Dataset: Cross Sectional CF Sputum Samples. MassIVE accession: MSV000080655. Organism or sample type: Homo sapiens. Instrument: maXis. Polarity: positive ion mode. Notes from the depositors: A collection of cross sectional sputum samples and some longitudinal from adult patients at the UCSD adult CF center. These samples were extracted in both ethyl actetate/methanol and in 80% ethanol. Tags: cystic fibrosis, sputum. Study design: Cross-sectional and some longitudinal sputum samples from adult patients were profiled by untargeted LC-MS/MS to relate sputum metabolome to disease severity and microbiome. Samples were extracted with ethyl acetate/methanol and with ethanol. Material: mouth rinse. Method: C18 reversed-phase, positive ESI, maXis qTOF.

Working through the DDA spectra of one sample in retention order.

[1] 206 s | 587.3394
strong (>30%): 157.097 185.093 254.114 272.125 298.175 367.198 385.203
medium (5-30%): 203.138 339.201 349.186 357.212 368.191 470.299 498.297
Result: Likely formula C26H46N6O9 ([M+H]+, ion C26H47N6O9+). Likely class: Polypeptides. Estimated probability 0.94.
Peak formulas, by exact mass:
157.097 = C7H13N2O2+
185.093 = C8H13N2O3+
203.138 = C9H19N2O3+
254.114 = C11H16N3O4+
272.125 = C11H18N3O5+
298.175 = C14H24N3O4+

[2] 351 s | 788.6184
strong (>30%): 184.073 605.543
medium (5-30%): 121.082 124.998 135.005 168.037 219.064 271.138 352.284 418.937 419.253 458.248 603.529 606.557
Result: Fragments are those of a phosphatidylcholine. Mass fits PC 36:1, C44H86NO8P, as [M+H]+.
Peak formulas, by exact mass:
352.284 = C21H38NO3+

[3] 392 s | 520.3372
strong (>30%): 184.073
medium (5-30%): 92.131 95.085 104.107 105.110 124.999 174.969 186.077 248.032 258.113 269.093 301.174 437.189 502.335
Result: LPC 18:2, C26H50NO7P, [M+H]+; lysophosphatidylcholine by its class-specific fragments.
Peak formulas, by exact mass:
95.085 = C7H11+
104.107 = C5H14NO+
124.999 = C2H6O4P+
248.032 = C8H11NO6P+
258.113 = C15H16NO3+
269.093 = C13H18O4P+

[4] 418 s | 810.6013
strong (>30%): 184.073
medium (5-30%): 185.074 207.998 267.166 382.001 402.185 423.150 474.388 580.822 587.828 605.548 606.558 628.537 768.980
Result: Lipid: PC 38:4 (C46H84NO8P, [M+H]+).
Peak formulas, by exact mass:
605.548 = C39H73O4+

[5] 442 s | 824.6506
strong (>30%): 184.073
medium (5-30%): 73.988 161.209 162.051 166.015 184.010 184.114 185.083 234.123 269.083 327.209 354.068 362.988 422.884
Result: Lipid: PC O-40:4 (C48H90NO7P, [M+H]+).
Peak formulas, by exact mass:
73.988 = CNO3+

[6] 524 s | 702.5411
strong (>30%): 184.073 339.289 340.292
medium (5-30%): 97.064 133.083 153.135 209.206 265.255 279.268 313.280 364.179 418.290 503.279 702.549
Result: Ion formula C39H77NO7P+; adduct and structure open. Likely class: Glycerophospholipids. Estimated probability 0.92.
Peak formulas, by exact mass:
97.064 = C6H9O+
279.268 = C19H35O+
339.289 = C21H39O3+
364.179 = C20H29O4P+•
702.549 = precursor

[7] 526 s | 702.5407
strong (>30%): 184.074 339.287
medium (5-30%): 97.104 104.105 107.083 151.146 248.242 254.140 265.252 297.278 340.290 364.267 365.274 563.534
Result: Ion formula C39H77NO7P+; adduct and structure open. Likely class: Glycerophospholipids. Estimated probability 0.94.
Peak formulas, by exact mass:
254.140 = C13H20NO4+
265.252 = C18H33O+
297.278 = C19H37O2+
339.287 = C21H39O3+
365.274 = C25H35NO+•

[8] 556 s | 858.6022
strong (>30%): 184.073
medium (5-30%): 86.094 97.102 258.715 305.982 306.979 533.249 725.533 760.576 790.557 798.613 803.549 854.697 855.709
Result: phosphatidylcholine; PC 42:8; C50H84NO8P; [M+H]+. Only the total of carbons and double bonds is known.
Peak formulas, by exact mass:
97.102 = C7H13+
803.549 = C46H78NO8P+•

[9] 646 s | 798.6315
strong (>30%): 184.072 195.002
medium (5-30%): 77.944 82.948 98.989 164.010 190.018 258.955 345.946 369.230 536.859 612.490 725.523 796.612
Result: Lipid: PC O-38:3 (C46H88NO7P, [M+H]+).
Peak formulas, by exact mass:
164.010 = C4H7NO4P+
369.230 = C23H31NO3+•

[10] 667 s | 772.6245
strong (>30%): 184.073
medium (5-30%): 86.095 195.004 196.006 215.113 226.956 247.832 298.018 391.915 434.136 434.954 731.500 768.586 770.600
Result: Level 3: PC O-36:2 | C44H86NO7P | [M+H]+. Only the total of carbons and double bonds is known.
Peak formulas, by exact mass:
195.004 = C5H8O6P+

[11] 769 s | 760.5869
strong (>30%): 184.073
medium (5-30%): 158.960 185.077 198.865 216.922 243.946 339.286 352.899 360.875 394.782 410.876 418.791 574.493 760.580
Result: Lipid: PC 34:1 (C42H82NO8P, [M+H]+).
Peak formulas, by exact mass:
574.493 = C33H69NO4P+ (C9H14O4 lost)
760.580 = precursor
